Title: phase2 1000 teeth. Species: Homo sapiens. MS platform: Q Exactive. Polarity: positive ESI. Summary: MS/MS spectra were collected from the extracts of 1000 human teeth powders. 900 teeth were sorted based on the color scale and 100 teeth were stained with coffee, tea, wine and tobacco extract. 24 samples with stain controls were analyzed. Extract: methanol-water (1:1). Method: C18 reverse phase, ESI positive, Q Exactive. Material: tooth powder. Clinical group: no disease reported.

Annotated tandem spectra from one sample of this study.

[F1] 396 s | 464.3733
411.326; 999 [C28H43O2+]
429.336; 376 [C28H45O3+]
203.106; 221 [C13H15O2+]
393.315; 189 [C28H41O+]
95.085; 177 [C7H11+]
383.331; 168 [C27H43O+]
401.342; 167 [C27H45O2+]
81.070; 140 [C6H9+]
109.101; 135 [C8H13+]
365.320; 128 [C27H41+]
145.101; 103 [C11H13+]
283.264; 85
353.320; 74
159.117; 70 [C12H15+]
Interpretation: Level 3: related to the [M+NH4]+ ion of cholestan-6-oxo-3,5-diol (LMST01010126), CC(C)CCCC(C)C1CCC2C3CC(=O)C4(O)CC(O)CCC4(C)C3CCC12C, with +CO (+27.9949 Da). Likely C28H46O4, observed as [M+NH4]+. The link is tentative.

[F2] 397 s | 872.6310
309.278; 999 [C20H37O2+]
89.060; 212 [C4H9O2+]
133.086; 127 [C6H13O3+]
113.060; 40 [C6H9O2+]
95.085; 32
Interpretation: Ion C44H90NO15+, likely [M+NH4]+ of C44H86O15; structure open. Estimated probability 0.93.
Chance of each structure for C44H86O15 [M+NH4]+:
CCCCCCCCC=CCCCCCCCC(=O)OCCOCCOCCOCCOCCOCCOCCOCCOCCOCCOCCOCCOCCO (in silico) 20%
none of these 80%

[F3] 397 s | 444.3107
444.311; 999 [C27H42NO4+ precursor]
426.300; 688 [C27H40NO3+]
262.180; 492 [C16H24NO2+]
332.185; 363 [C19H26NO4+]
316.190; 210 [C19H26NO3+]
314.175; 195 [C19H24NO3+]
150.055; 160 [C8H8NO2+]
408.290; 109 [C27H38NO2+]
204.066; 104 [C11H10NO3+]
95.086; 91 [C7H11+]
109.101; 72 [C8H13+]
342.207; 56 [C21H28NO3+]
135.117; 50 [C10H15+]
296.164; 45
Interpretation: Composition C27H42NO4+; not identified further. Estimated probability 1.00.

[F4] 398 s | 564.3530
113.060; 999 [C6H9O2+]
452.228; 481 [C23H34NO8+]
127.075; 102 [C7H11O2+]
434.217; 99 [C23H32NO7+]
346.238; 76 [C21H32NO3+]
234.112; 74 [C13H16NO3+]
564.352; 37 [C31H50NO8+ precursor]
Interpretation: Composition C31H50NO8+; not identified further. Class: Benzene and substituted derivatives. Estimated probability 0.96.

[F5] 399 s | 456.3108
205.159; 999 [C14H21O+]
264.159; 839 [C15H22NO3+]
338.211; 505 [C22H28NO2+]
456.309; 98 [C28H42NO4+ precursor]
177.127; 88 [C12H17O+]
164.071; 87 [C9H10NO2+]
134.060; 69 [C8H8NO+]
149.096; 35
Interpretation: Ion C28H42NO4+, likely [M+H]+ of C28H41NO4; structure open. Estimated probability 0.72.

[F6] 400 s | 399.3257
353.320; 999 [C26H41+]
399.326; 895 [C27H43O2+ precursor]
95.086; 528 [C7H11+]
381.315; 515 [C27H41O+]
159.117; 447 [C12H15+]
147.117; 421 [C11H15+]
145.101; 402 [C11H13+]
109.101; 329 [C8H13+]
81.069; 328 [C6H9+]
133.101; 250 [C10H13+]
107.086; 248 [C8H11+]
161.132; 241 [C12H17+]
241.195; 223 [C18H25+]
121.101; 212 [C9H13+]
Interpretation: Composition C27H43O2+; not identified further. Estimated probability 1.00.

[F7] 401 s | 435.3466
353.320; 999 [C26H41+]
399.326; 996 [C27H43O2+]
371.331; 684 [C26H43O+]
381.315; 576 [C27H41O+]
95.085; 324 [C7H11+]
159.117; 240 [C12H15+]
145.101; 208 [C11H13+]
109.101; 201 [C8H13+]
147.117; 199 [C11H15+]
81.070; 195 [C6H9+]
363.304; 155 [C27H39+]
241.195; 150
107.085; 149 [C8H11+]
133.101; 134 [C10H13+]
Interpretation: Composition C27H47O4+; not identified further. Estimated probability 1.00.

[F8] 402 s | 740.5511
309.278; 999 [C20H37O2+]
89.060; 180 [C4H9O2+]
133.086; 107 [C6H13O3+]
83.086; 44 [C6H11+]
95.085; 40 [C7H11+]
81.070; 31
97.101; 31
Interpretation: Ion C38H78NO12+, likely [M+NH4]+ of C38H74O12; structure open. Class: Fatty Acyls. Estimated probability 0.99.
Chance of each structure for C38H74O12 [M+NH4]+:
CCCCCCCCC=CCCCCCCCC(=O)OCCOCCOCCOCCOCCOCCOCCOCCOCCOCCO (in silico) 22%
none of these 78%

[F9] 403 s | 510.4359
89.060; 999
133.086; 620
236.201; 549 [C15H26NO+]
283.174; 235 [C12H27O7+]
493.411; 173 [C27H57O7+]
177.112; 164
85.101; 142 [C6H13+]
264.269; 123 [C18H34N+]
224.201; 109 [C14H26NO+]
97.101; 81 [C7H13+]
469.329; 52
113.060; 49 [C6H9O2+]
492.441; 43
447.348; 35
Interpretation: Composition C27H60NO7+; not identified further. Class: Organooxygen compounds. Estimated probability 1.00.

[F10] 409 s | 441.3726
109.101; 999 [C8H13+]
81.070; 956 [C6H9+]
107.086; 839 [C8H11+]
95.086; 830 [C7H11+]
135.117; 719 [C10H15+]
121.101; 593 [C9H13+]
147.117; 586 [C11H15+]
93.070; 478 [C7H9+]
149.133; 475 [C11H17+]
133.101; 421 [C10H13+]
423.363; 416 [C30H47O+]
119.085; 395 [C9H11+]
123.117; 364 [C9H15+]
175.148; 347 [C13H19+]
Interpretation: Ion C30H49O2+, likely [M+H]+ of C30H48O2; structure open. Class: Prenol lipids. Estimated probability 0.83.
Chance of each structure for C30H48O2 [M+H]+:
allobetulone, CC1(C)CCC23CCC4(C)C(CCC5C6(C)CCC(=O)C(C)(C)C6CCC54C)C2C1OC3 8%
Canophyllal, CC1C(=O)CCC2C1(C)CCC1C2(C)CCC2(C)C3CC(C)(C)CCC3(C=O)CCC12C 6%
none of these 86%

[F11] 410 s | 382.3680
97.101; 999 [C7H13+]
83.086; 766 [C6H11+]
95.085; 578 [C7H11+]
111.117; 559 [C8H15+]
81.070; 504 [C6H9+]
347.331; 459 [C24H43O+]
382.368; 336 [C24H48NO2+ precursor]
109.101; 302 [C8H13+]
125.132; 221 [C9H17+]
123.117; 206 [C9H15+]
365.341; 205 [C24H45O2+]
85.101; 202 [C6H13+]
135.117; 173 [C10H15+]
121.101; 170 [C9H13+]
Interpretation: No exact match. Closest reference: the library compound, NCCCCCCCCCCCCCCCC(=O)C1CCCCC1 ([M+H]+ 338.3417), shifted by +44.0262 (+C2H4O). That gives C24H47NO2 ([M+H]+). The scaffold is a hypothesis.

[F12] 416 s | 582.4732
368.352; 999 [C23H46NO2+]
311.294; 509 [C20H39O2+]
582.474; 438 [C34H64NO6+ precursor]
102.091; 284 [C5H12NO+]
123.117; 262 [C9H15+]
81.070; 118 [C6H9+]
115.039; 65 [C5H7O3+]
84.081; 59 [C5H10N+]
394.368; 44 [C25H48NO2+]
95.086; 31
Interpretation: Composition C34H64NO6+; not identified further. Estimated probability 0.93.
